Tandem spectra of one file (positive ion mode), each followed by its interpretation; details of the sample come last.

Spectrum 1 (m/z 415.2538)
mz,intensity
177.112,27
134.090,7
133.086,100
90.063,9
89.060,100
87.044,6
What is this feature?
[M+H]+ of C18H38O10. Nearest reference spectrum Nonaethylene glycol, OCCOCCOCCOCCOCCOCCOCCOCCOCCO; the fit is partial, so an isomer is as likely. tR 3.1 min.
Peak assignments: 87.044 = C4H7O2+; 89.060 = C4H9O2+; 133.086 = C6H13O3+; 177.112 = C8H17O4+

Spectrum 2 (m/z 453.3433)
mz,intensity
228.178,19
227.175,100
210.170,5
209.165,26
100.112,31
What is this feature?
Composition C24H45N4O4+; not identified further. (p = 0.91). tR 1.9 min.
Peak assignments: 100.112 = C6H14N+; 209.165 = C12H21N2O+; 227.175 = C12H23N2O2+

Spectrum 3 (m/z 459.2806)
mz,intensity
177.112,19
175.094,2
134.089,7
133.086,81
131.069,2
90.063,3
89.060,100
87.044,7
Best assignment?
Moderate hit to decaethylene glycol, OCCOCCOCCOCCOCCOCCOCCOCCOCCOCCO; C20H42O11 as [M+H]+. The formula is firmer than the structure. tR 3.2 min.
Peak assignments: 87.044 = C4H7O2+; 89.060 = C4H9O2+; 133.086 = C6H13O3+; 177.112 = C8H17O4+

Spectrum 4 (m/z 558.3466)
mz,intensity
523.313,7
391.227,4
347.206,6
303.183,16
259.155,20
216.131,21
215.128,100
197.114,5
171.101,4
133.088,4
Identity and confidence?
Ion C25H52NO12+, likely [M+NH4]+ of C25H48O12; structure open. (p = 0.96). tR 4.4 min.
Candidates for C25H48O12 [M+NH4]+, with the chance of each: O=C(O)CCCCCCCC(=O)OCCOCCOCCOCCOCCOCCOCCOCCO (in silico) 13%; O=C(CCCCCCCC(=O)OCCOCCOCCOCCO)OCCOCCOCCOCCO (in silico) 9%; something else 78%
Peak assignments: 171.101 = C9H15O3+; 215.128 = C11H19O4+; 303.183 = C18H25NO3+•

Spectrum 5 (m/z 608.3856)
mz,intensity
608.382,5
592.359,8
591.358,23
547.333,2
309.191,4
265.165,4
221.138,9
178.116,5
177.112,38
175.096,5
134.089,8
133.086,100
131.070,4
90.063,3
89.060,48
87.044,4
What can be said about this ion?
Level 2: HO-PEG13-OH | C26H54O14 | [M+NH4]+ | OCCOCCOCCOCCOCCOCCOCCOCCOCCOCCOCCOCCOCCO Regioisomers cannot be ruled out by MS2. tR 3.5 min.
Peak assignments: 87.044 = C4H7O2+; 89.060 = C4H9O2+ from *CCOCCO; 133.086 = C6H13O3+ from *CCOCCOCCO; 177.112 = C8H17O4+ from *CCOCCOCCOCCO; 221.138 = C10H21O5+ from *CCOCCOCCOCCOCCO; 265.165 = C12H25O6+ from *CCOCCOCCOCCOCCOCCO; 309.191 = C14H29O7+ from *CCOCCOCCOCCOCCOCCOCCO; 608.382 = C26H58NO14+ (precursor)

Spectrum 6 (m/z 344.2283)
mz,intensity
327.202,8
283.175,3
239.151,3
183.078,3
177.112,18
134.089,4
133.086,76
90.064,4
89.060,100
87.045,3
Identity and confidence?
Tentative: heptaethylene glycol (C14H30O8, [M+NH4]+), OCCOCCOCCOCCOCCOCCOCCO, or a close isomer. tR 2.8 min.
Peak assignments: 87.045 = C4H7O2+; 89.060 = C4H9O2+; 133.086 = C6H13O3+

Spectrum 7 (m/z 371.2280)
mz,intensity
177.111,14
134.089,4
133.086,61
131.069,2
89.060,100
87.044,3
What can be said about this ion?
C16H34O9, seen as [M+H]+; assigned to Octaethylene glycol, OCCOCCOCCOCCOCCOCCOCCOCCO. (p = 0.92). tR 3.0 min.
Candidates for C16H34O9 [M+H]+, with the chance of each: Octaethylene glycol, OCCOCCOCCOCCOCCOCCOCCOCCO 92%; something else 8%
Peak assignments: 89.060 = C4H9O2+ from *CCOCCO; 133.086 = C6H13O3+ from *CCOCCOCCO; 177.111 = C8H17O4+ from *CCOCCOCCOCCO

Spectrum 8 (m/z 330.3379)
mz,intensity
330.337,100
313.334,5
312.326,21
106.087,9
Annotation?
Composition C20H44NO2+; not identified further. (p = 1.00). tR 6.5 min.
Peak assignments: 312.326 = C20H42NO+ loss of H2O; 330.337 = C20H44NO2+ (precursor)

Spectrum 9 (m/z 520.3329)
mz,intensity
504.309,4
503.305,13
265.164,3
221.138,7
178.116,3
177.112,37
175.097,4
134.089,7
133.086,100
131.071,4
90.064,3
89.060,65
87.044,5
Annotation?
[M+NH4]+, C22H46O12, OCCOCCOCCOCCOCCOCCOCCOCCOCCOCCOCCO, undecaethylene glycol [level 2]. tR 3.4 min.
Peak assignments: 87.044 = C4H7O2+; 89.060 = C4H9O2+ from *CCOCCO; 131.071 = C6H11O3+; 133.086 = C6H13O3+ from *CCOCCOCCO; 175.097 = C8H15O4+; 177.112 = C8H17O4+ from *CCOCCOCCOCCO; 221.138 = C10H21O5+ from *CCOCCOCCOCCOCCO; 503.305 = C22H47O12+ loss of NH3

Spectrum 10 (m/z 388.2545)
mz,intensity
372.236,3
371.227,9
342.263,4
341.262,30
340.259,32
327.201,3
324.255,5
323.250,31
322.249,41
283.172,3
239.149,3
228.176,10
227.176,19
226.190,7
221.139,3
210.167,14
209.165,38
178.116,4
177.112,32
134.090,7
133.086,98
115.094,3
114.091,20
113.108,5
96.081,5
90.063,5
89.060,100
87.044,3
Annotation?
Composition C16H38NO9+; not identified further. (p = 0.95). tR 3.0 min.
Peak assignments: 89.060 = C4H9O2+; 133.086 = C6H13O3+; 177.112 = C8H17O4+; 371.227 = C16H35O9+ loss of NH3

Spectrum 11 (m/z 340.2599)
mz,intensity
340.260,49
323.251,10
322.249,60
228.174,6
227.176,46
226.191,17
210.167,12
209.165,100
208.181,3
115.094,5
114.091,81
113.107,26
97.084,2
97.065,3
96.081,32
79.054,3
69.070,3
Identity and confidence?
Composition C18H34N3O3+; not identified further. Likely class: Lactams. (p = 0.99). tR 3.0 min.
Peak assignments: 96.081 = C6H10N+; 113.107 = C6H13N2+; 114.091 = C6H12NO+; 209.165 = C12H21N2O+ loss of C6H13NO2; 226.191 = C12H24N3O+ loss of C6H10O2; 227.176 = C12H23N2O2+ loss of C6H11NO; 228.174 = C16H22N+ loss of C2H12N2O3; 322.249 = C18H32N3O2+ loss of H2O; 340.260 = C18H34N3O3+ (precursor)

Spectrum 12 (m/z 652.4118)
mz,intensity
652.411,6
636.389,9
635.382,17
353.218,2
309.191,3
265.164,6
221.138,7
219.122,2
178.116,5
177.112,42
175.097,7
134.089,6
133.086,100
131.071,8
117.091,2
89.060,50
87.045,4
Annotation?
[M+NH4]+ of C28H58O15. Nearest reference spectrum HO-PEG14-OH, O(CCOCCO)CCOCCOCCOCCOCCOCCOCCOCCOCCOCCOCCOCCO; the fit is partial, so an isomer is as likely. tR 3.6 min.
Peak assignments: 87.045 = C4H7O2+; 89.060 = C4H9O2+; 117.091 = C6H13O2+; 131.071 = C6H11O3+; 133.086 = C6H13O3+; 177.112 = C8H17O4+; 221.138 = C10H21O5+; 652.411 = C28H62NO15+ (precursor)

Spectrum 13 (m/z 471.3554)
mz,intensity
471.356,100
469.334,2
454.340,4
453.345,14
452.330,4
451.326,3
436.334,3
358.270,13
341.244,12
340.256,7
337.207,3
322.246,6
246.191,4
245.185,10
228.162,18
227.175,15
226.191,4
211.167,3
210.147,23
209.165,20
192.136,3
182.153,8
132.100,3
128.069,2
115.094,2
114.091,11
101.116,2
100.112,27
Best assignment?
Ion C24H47N4O5+, likely [M+H]+ of C24H46N4O5; structure open. Likely class: Fatty Acyls. (p = 0.95). tR 3.2 min.
Peak assignments: 100.112 = C6H14N+; 114.091 = C6H12NO+; 182.153 = C11H20NO+; 192.136 = C10H16N4+•; 209.165 = C12H21N2O+; 210.147 = C10H18N4O+•; 226.191 = C12H24N3O+; 227.175 = C12H23N2O2+; 228.162 = C15H20N2+•; 245.185 = C12H25N2O3+; 341.244 = C18H33N2O4+ loss of C6H14N2O; 358.270 = C18H36N3O4+ loss of C6H11NO; 471.356 = C24H47N4O5+ (precursor)

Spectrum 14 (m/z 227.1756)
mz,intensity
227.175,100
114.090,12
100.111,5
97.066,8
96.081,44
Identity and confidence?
Composition C12H23N2O2+; not identified further. (p = 0.97). tR 2.6 min.
Peak assignments: 96.081 = C6H10N+ loss of C6H13NO2; 114.090 = C6H12NO+ loss of C6H11NO; 227.175 = C12H23N2O2+ (precursor)

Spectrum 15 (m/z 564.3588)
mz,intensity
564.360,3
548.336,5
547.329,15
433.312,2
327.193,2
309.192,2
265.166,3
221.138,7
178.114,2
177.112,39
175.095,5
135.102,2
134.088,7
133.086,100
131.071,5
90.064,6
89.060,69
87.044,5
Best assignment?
[M+NH4]+ of dodecaethylene glycol (C24H50O13); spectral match. OCCOCCOCCOCCOCCOCCOCCOCCOCCOCCOCCOCCO. tR 3.5 min.
Peak assignments: 87.044 = C4H7O2+; 89.060 = C4H9O2+ from *CCOCCO; 131.071 = C6H11O3+; 133.086 = C6H13O3+ from *CCOCCOCCO; 175.095 = C8H15O4+; 177.112 = C8H17O4+ from *CCOCCOCCOCCO; 221.138 = C10H21O5+ from *CCOCCOCCOCCOCCO; 564.360 = C24H54NO13+ (precursor)

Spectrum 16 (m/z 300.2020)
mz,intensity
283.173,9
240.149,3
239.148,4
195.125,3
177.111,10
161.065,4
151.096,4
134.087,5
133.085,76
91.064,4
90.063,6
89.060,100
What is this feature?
C12H26O7, seen as [M+NH4]+; assigned to Hexaethylene glycol, OCCOCCOCCOCCOCCOCCO. Likely class: Organooxygen compounds. (p = 0.93). tR 2.6 min.
Candidates for C12H26O7 [M+NH4]+, with the chance of each: Hexaethylene glycol, OCCOCCOCCOCCOCCOCCO 93%; something else 7%
Peak assignments: 89.060 = C4H9O2+ from *CCOCCO; 133.085 = C6H13O3+ from *CCOCCOCCO; 151.096 = C6H15O4+ from *OCCOCCOCCO

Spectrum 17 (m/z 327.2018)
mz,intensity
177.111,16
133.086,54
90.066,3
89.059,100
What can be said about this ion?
C14H30O8, seen as [M+H]+; assigned to heptaethylene glycol, OCCOCCOCCOCCOCCOCCOCCO. (p = 0.97). tR 2.8 min.
Candidates for C14H30O8 [M+H]+, with the chance of each: heptaethylene glycol, OCCOCCOCCOCCOCCOCCOCCO 97%; something else 3%
Peak assignments: 89.059 = C4H9O2+ from *CCOCCO; 133.086 = C6H13O3+ from *CCOCCOCCO; 177.111 = C8H17O4+ from *CCOCCOCCOCCO

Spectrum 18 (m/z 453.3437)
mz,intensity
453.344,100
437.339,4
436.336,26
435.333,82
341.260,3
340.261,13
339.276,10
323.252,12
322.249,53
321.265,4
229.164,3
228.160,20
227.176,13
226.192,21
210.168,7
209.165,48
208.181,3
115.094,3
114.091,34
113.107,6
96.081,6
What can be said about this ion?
Composition C24H45N4O4+; not identified further. (p = 0.98). tR 3.4 min.
Peak assignments: 96.081 = C6H10N+; 113.107 = C6H13N2+; 114.091 = C6H12NO+; 209.165 = C12H21N2O+; 226.192 = C12H24N3O+; 228.160 = C12H22NO3+; 321.265 = C18H33N4O+ loss of C6H12O3; 322.249 = C18H32N3O2+ loss of C6H13NO2; 339.276 = C18H35N4O2+ loss of C6H10O2; 435.333 = C24H43N4O3+ loss of H2O; 453.344 = C24H45N4O4+ (precursor)

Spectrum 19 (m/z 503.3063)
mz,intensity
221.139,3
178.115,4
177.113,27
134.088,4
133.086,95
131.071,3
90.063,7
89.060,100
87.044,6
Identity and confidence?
[M+H]+, C22H46O12, OCCOCCOCCOCCOCCOCCOCCOCCOCCOCCOCCO, undecaethylene glycol [level 2] Regioisomers cannot be ruled out by MS2. tR 3.4 min.
Peak assignments: 87.044 = C4H7O2+; 89.060 = C4H9O2+ from *CCOCCO; 133.086 = C6H13O3+ from *CCOCCOCCO; 177.113 = C8H17O4+ from *CCOCCOCCOCCO; 221.139 = C10H21O5+ from *CCOCCOCCOCCOCCO

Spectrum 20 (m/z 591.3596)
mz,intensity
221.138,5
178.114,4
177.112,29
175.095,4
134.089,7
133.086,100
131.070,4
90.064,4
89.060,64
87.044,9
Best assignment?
Neutral formula C26H54O14 ([M+H]+); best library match HO-PEG13-OH, SMILES OCCOCCOCCOCCOCCOCCOCCOCCOCCOCCOCCOCCOCCO. tR 3.5 min.
Peak assignments: 87.044 = C4H7O2+; 89.060 = C4H9O2+ from *CCOCCO; 131.070 = C6H11O3+; 133.086 = C6H13O3+ from *CCOCCOCCO; 177.112 = C8H17O4+ from *CCOCCOCCOCCO; 221.138 = C10H21O5+ from *CCOCCOCCOCCOCCO

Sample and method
Source given for the study: Marine Sediment
MS platform: impact
Study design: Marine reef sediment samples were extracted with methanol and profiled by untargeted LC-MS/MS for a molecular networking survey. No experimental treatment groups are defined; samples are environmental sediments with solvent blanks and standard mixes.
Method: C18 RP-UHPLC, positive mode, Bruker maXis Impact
Extract: 50% methanol
Material: marine reef sediment
Title: SEED Sediment Samples Dec 2018
